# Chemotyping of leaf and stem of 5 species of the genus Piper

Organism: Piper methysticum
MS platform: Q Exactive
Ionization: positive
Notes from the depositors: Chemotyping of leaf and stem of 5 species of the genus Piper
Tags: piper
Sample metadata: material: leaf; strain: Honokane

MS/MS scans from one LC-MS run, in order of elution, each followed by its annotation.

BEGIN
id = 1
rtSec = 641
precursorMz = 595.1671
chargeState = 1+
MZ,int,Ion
449.108,100,C21H21O11+
329.066,70,C17H13O7+
595.167,56,precursor
431.098,42,C21H19O10+
299.055,32,C16H11O6+
383.076,27,C20H15O8+
413.087,26,C21H17O9+
353.066,20,C19H13O7+
395.077,14,
559.147,11,C27H27O13+
85.029,9,C4H5O2+
365.065,7,
577.156,6,C27H29O14+
439.105,6,
311.055,5,C17H11O6+
287.055,5,C15H11O6+
367.081,5,
541.134,5,C27H25O12+
325.071,4,C18H13O6+
339.087,4,
391.081,4,
71.050,3,
END
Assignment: Ion formula C27H31O15+; adduct and structure open. Confidence 1.00.

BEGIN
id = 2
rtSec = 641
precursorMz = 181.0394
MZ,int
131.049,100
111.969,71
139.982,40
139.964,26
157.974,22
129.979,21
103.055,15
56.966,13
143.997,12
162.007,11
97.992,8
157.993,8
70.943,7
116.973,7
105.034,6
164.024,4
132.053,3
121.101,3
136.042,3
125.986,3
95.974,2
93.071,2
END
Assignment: No confident match or formula.

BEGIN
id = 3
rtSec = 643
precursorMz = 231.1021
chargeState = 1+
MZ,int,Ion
115.055,100,C9H7+
185.096,58,C13H13O+
153.070,31,C12H9+
181.065,30,C13H9O+
155.086,28,C12H11+
213.091,18,C14H13O2+
129.070,17,C10H9+
199.076,15,C13H11O2+
231.102,13,precursor
171.081,12,C12H11O+
157.065,7,C11H9O+
170.073,6,
91.055,5,C7H7+ benzyl/tropylium
143.086,5,C11H11+
55.019,5,C3H3O+
187.112,4,C13H15O+
128.951,3,
99.045,3,C5H7O2+
158.962,3,
189.091,3,C12H13O2+
146.961,2,
175.076,2,C11H11O2+
END
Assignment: Kawain, C14H14O3, [M+H]+, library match (level 2). SMILES c1cccc(C=CC2CC(OC)=CC(=O)O2)c1 No standard was run, so an isomer is possible. Class: Kavalactones.

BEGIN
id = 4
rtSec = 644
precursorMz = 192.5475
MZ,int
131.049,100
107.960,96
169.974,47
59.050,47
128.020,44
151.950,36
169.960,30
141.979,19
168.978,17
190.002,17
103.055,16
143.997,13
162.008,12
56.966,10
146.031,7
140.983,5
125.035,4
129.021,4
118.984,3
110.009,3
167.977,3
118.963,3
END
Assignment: Unknown.

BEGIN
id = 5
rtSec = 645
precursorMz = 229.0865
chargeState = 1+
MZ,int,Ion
229.086,100,precursor
201.091,16,C13H13O2+
131.050,10,C9H7O+
186.068,3,C12H10O2+•
141.070,3,C11H9+
169.065,2,C12H9O+
179.049,2,C13H7O+
211.076,2,C14H11O2+
97.992,2,
183.081,2,C13H11O+
173.096,1,C12H13O+
197.060,1,C13H9O2+
164.943,1,
END
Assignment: Putatively Desmethoxyyangonin (C14H12O3, [M+H]+): c1cccc(C=Cc2cc(OC)cc(=O)o2)c1. Compound class: Phenylpropanoids and polyketides > Kavalactones.

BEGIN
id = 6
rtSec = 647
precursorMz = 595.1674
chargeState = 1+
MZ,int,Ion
449.109,100,C21H21O11+
329.066,69,C17H13O7+
595.167,51,precursor
431.098,38,C21H19O10+
299.055,31,C16H11O6+
383.077,29,C20H15O8+
413.088,28,C21H17O9+
353.065,25,
395.075,14,
559.147,9,C27H27O13+
311.056,7,C17H11O6+
85.029,6,C4H5O2+
365.065,6,
577.155,5,C27H29O14+
367.082,5,C20H15O7+
439.103,5,
287.056,5,C15H11O6+
325.070,4,
71.050,4,
339.088,3,
121.029,2,
541.134,2,
END
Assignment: Ion formula C27H31O15+; adduct and structure open. Confidence 1.00.

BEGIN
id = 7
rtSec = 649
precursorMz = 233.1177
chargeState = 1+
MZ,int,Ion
187.112,100,C13H15O+
117.070,83,C9H9+
233.118,43,precursor
91.055,27,C7H7+ benzyl/tropylium
155.086,25,C12H11+
215.107,18,C14H15O2+
159.081,10,C11H11O+
183.081,10,C13H11O+
129.070,9,C10H9+
201.092,4,C13H13O2+
115.055,4,C9H7+
173.096,4,C12H13O+
105.070,4,C8H9+ (*CCc1ccccc1)
141.070,4,C11H9+
157.102,3,C12H13+
191.107,3,C12H15O2+
109.065,2,C7H9O+
101.060,2,
111.044,2,C6H7O2+
197.097,1,C14H13O+
145.065,1,C10H9O+
121.065,1,C8H9O+
END
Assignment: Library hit: Dihydrokavain; C14H16O3; [M+H]+; COC1=CC(=O)OC(CCc2ccccc2)C1.

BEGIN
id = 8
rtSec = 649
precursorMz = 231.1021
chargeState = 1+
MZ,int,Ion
115.055,100,C9H7+
185.096,67,C13H13O+
153.070,35,C12H9+
181.065,32,C13H9O+
155.086,27,C12H11+
213.091,22,C14H13O2+
129.070,18,C10H9+
199.076,16,C13H11O2+
171.081,16,C12H11O+
231.103,15,precursor
157.065,7,C11H9O+
170.073,6,
91.055,6,C7H7+ benzyl/tropylium
143.086,6,C11H11+
55.019,5,C3H3O+
187.112,4,C13H15O+
128.952,4,
189.092,3,C12H13O2+
158.962,3,
99.045,3,C5H7O2+
109.065,2,C7H9O+
131.049,2,C9H7O+
END
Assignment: Putatively Kawain (C14H14O3, [M+H]+): COC1=CC(=O)OC(C=Cc2ccccc2)C1

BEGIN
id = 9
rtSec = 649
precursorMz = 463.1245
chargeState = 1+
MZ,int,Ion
343.082,100,C18H15O7+
463.124,99,precursor
313.071,40,C17H13O6+
445.114,39,C22H21O10+
427.103,26,C22H19O9+
367.083,18,C20H15O7+
325.071,11,C18H13O6+
301.073,9,
409.094,8,C22H17O8+
300.063,7,
397.091,7,
381.096,5,
353.103,4,C20H17O6+
379.082,3,
373.092,2,
121.029,2,
103.039,1,
107.966,1,
339.086,1,
299.055,1,
248.741,1,
121.012,1,
END
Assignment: Ion formula C22H23O11+; adduct and structure open. Likely class: Flavonoids. Confidence 1.00.

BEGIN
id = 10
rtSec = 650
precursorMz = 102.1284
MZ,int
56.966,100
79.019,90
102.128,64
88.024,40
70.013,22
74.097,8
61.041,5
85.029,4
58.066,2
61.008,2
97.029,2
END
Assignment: Unassigned.

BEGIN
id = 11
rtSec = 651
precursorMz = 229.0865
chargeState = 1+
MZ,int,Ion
229.086,100,precursor
201.091,15,C13H13O2+
131.050,10,C9H7O+
141.070,3,C11H9+
169.065,3,C12H9O+
186.068,2,C12H10O2+•
183.081,2,C13H11O+
179.049,2,C13H7O+
197.060,1,C13H9O2+
211.075,1,
168.058,1,
173.096,1,C12H13O+
97.992,1,
END
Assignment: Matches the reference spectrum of Desmethoxyyangonin. Formula C14H12O3, ion [M+H]+, structure COc1cc(C=Cc2ccccc2)oc(=O)c1. Class: Phenylpropanoids and polyketides / Kavalactones.

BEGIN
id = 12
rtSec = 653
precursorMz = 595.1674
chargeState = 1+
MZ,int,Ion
449.109,100,C21H21O11+
329.066,71,C17H13O7+
595.167,43,precursor
431.098,42,C21H19O10+
299.055,38,C16H11O6+
413.087,26,C21H17O9+
383.077,26,C20H15O8+
353.066,24,C19H13O7+
395.076,15,
85.029,9,C4H5O2+
559.147,7,C27H27O13+
339.086,6,C19H15O6+
365.068,6,
311.056,5,C17H11O6+
71.050,5,C4H7O+
367.083,5,C20H15O7+
409.094,4,
439.099,3,
541.138,2,
295.061,2,
457.112,2,
325.072,2,
END
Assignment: Ion formula C27H31O15+; adduct and structure open. Confidence 1.00.

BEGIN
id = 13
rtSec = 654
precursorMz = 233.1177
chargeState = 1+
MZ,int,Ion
187.112,100,C13H15O+
117.070,85,C9H9+
233.118,41,precursor
91.055,27,C7H7+ benzyl/tropylium
155.086,25,C12H11+
215.107,20,C14H15O2+
183.081,12,C13H11O+
159.081,8,C11H11O+
129.070,8,C10H9+
115.055,4,C9H7+
201.092,4,C13H13O2+
105.071,4,C8H9+ (*CCc1ccccc1)
173.096,4,C12H13O+
141.070,3,C11H9+
157.102,3,C12H13+
109.065,3,C7H9O+
111.044,3,C6H7O2+
191.107,2,C12H15O2+
187.078,2,
121.065,2,C8H9O+
101.060,2,
133.065,2,C9H9O+
END
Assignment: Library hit: Dihydrokavain; C14H16O3; [M+H]+; COC1=CC(=O)OC(CCc2ccccc2)C1.

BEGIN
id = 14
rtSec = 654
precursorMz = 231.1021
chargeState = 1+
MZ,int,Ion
115.055,100,C9H7+
185.097,59,C13H13O+
153.070,33,C12H9+
181.065,29,C13H9O+
155.086,28,C12H11+
213.091,19,C14H13O2+
129.070,18,C10H9+
199.076,17,C13H11O2+
231.103,13,precursor
171.081,13,C12H11O+
157.065,6,C11H9O+
170.073,6,
91.055,6,C7H7+ benzyl/tropylium
143.086,5,C11H11+
55.019,5,C3H3O+
187.112,4,C13H15O+
128.951,4,
189.091,3,C12H13O2+
158.962,3,
99.045,2,C5H7O2+
127.039,2,C6H7O3+ (*C1CC(OC)=CC(=O)O1)
146.962,2,
END
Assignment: Putatively Kawain (C14H14O3, [M+H]+): COC1=CC(=O)OC(C=Cc2ccccc2)C1

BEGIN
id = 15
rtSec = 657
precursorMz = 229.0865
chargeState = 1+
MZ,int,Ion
229.086,100,precursor
201.091,15,C13H13O2+
131.050,11,C9H7O+
169.065,3,C12H9O+
186.068,3,C12H10O2+•
141.070,2,C11H9+
183.081,2,C13H11O+
197.060,2,C13H9O2+
97.992,1,
179.049,1,C13H7O+
211.076,1,C14H11O2+
164.967,1,
115.965,1,
168.057,1,
85.066,1,
173.096,1,C12H13O+
END
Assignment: [M+H]+, C14H12O3, c1(OC)cc(C=Cc2ccccc2)oc(=O)c1, Desmethoxyyangonin [level 2]. Belongs to Phenylpropanoids and polyketides / Kavalactones.

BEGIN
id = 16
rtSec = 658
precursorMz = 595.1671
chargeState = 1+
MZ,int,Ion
449.109,100,C21H21O11+
329.065,66,
595.167,46,precursor
431.098,39,C21H19O10+
299.055,33,C16H11O6+
413.087,25,C21H17O9+
147.047,25,
383.077,23,C20H15O8+
353.065,23,C19H13O7+
395.076,18,
85.029,10,C4H5O2+
95.016,8,
311.055,7,C17H11O6+
148.048,6,
191.074,6,
145.068,5,
365.065,5,
339.087,5,C19H15O6+
542.305,5,
71.050,5,C4H7O+
77.006,4,
559.147,4,C27H27O13+
END
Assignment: Ion formula C27H31O15+; adduct and structure open. Confidence 1.00.

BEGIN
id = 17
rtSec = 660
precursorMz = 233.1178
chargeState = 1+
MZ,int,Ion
187.112,100,C13H15O+
117.070,82,C9H9+
233.118,42,precursor
91.055,26,C7H7+ benzyl/tropylium
155.086,24,C12H11+
215.107,18,C14H15O2+
183.081,10,C13H11O+
129.070,9,C10H9+
159.081,8,C11H11O+
173.097,5,C12H13O+
105.071,4,C8H9+ (*CCc1ccccc1)
115.055,4,C9H7+
201.092,4,C13H13O2+
141.070,4,C11H9+
157.102,4,C12H13+
109.065,3,C7H9O+
191.107,2,C12H15O2+
111.045,2,C6H7O2+
197.097,1,C14H13O+
157.065,1,C11H9O+
101.060,1,
129.055,1,
END
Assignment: Dihydrokavain, C14H16O3, [M+H]+, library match (level 2). SMILES C(CC1CC(OC)=CC(=O)O1)c1ccccc1. Compound class: Phenylpropanoids and polyketides > Kavalactones.

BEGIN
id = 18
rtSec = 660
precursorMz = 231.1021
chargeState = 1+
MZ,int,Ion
115.055,100,C9H7+
185.097,59,C13H13O+
153.070,35,C12H9+
181.065,31,C13H9O+
155.086,26,C12H11+
213.091,18,C14H13O2+
199.076,16,C13H11O2+
129.070,15,C10H9+
231.103,13,precursor
171.081,13,C12H11O+
157.065,7,C11H9O+
170.073,6,
91.055,5,C7H7+ benzyl/tropylium
143.086,5,C11H11+
55.019,4,C3H3O+
187.113,4,C13H15O+
99.045,4,C5H7O2+
158.962,4,
128.951,4,
109.065,2,C7H9O+
146.962,2,
189.091,2,C12H13O2+
END
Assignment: Level 2: Kawain | C14H14O3 | [M+H]+ | COC1=CC(=O)OC(C=Cc2ccccc2)C1

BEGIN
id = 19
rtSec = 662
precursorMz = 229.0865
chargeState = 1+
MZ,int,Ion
229.086,100,precursor
201.091,17,C13H13O2+
131.049,10,C9H7O+
141.070,3,C11H9+
186.068,3,C12H10O2+•
169.065,3,C12H9O+
183.081,2,C13H11O+
197.060,2,C13H9O2+
211.076,2,C14H11O2+
97.992,1,
179.050,1,C13H7O+
173.097,1,C12H13O+
147.117,1,
109.102,1,
164.967,1,
163.941,1,
END
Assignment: Putatively Desmethoxyyangonin (C14H12O3, [M+H]+): COc1cc(C=Cc2ccccc2)oc(=O)c1

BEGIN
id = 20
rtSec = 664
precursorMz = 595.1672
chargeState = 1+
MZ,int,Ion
449.108,100,C21H21O11+
329.065,70,C17H13O7+
595.167,56,precursor
431.098,40,C21H19O10+
299.055,31,C16H11O6+
383.076,30,C20H15O8+
413.087,25,C21H17O9+
353.065,25,C19H13O7+
395.076,17,
311.054,7,
85.029,6,C4H5O2+
71.050,5,C4H7O+
559.144,5,C27H27O13+
339.086,5,C19H15O6+
287.055,3,
365.066,3,
541.133,2,
409.092,2,
147.047,2,
367.080,2,
307.062,2,
391.084,2,
END
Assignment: Ion formula C27H31O15+; adduct and structure open. Confidence 1.00.

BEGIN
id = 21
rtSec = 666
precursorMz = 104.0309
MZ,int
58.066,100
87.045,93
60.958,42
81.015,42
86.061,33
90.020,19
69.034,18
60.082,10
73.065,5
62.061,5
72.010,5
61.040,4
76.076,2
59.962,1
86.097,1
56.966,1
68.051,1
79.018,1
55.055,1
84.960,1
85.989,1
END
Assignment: No annotation.

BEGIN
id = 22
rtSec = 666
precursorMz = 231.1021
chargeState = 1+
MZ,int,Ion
115.055,100,C9H7+
185.096,62,C13H13O+
153.070,35,C12H9+
181.065,31,C13H9O+
155.086,30,C12H11+
213.091,18,C14H13O2+
129.070,18,C10H9+
199.075,17,C13H11O2+
171.081,14,C12H11O+
231.102,14,precursor
157.065,7,C11H9O+
170.073,6,
91.055,5,C7H7+ benzyl/tropylium
55.019,5,C3H3O+
143.086,5,C11H11+
187.112,4,C13H15O+
128.951,4,
99.045,4,C5H7O2+
158.961,3,
189.092,2,C12H13O2+
146.962,2,
105.070,2,
END
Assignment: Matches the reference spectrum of Kawain. Formula C14H14O3, ion [M+H]+, structure COC1=CC(=O)OC(C=Cc2ccccc2)C1.

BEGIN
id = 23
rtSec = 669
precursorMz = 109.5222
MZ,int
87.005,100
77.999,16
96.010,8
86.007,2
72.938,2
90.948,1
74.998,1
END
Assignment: Unknown.

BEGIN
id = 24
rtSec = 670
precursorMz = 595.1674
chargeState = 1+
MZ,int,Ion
449.109,100,C21H21O11+
329.066,69,C17H13O7+
595.166,47,precursor
431.098,45,C21H19O10+
299.055,31,C16H11O6+
413.087,23,C21H17O9+
383.077,23,C20H15O8+
353.066,18,C19H13O7+
395.077,16,
287.055,16,C15H11O6+
85.029,7,C4H5O2+
339.087,7,C19H15O6+
311.056,6,C17H11O6+
71.050,5,C4H7O+
559.148,5,
367.084,5,
365.066,5,
307.060,2,
541.136,2,
371.075,2,
511.124,2,
129.055,1,
END
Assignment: Ion formula C27H31O15+; adduct and structure open. Confidence 1.00.

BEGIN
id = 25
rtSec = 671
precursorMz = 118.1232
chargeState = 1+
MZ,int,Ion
118.123,100,precursor
72.082,93,C4H10N+
59.074,48,
58.066,48,C3H8N+
100.113,29,C6H14N+
55.055,5,C4H7+
74.097,4,C4H12N+
END
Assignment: Ion formula C6H16NO+; adduct and structure open. Likely class: Organonitrogen compounds. Confidence 1.00.
Candidates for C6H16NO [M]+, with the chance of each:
- 0.10 2-methylcholine, CC(O)C[N+](C)(C)C
- 0.90 not listed
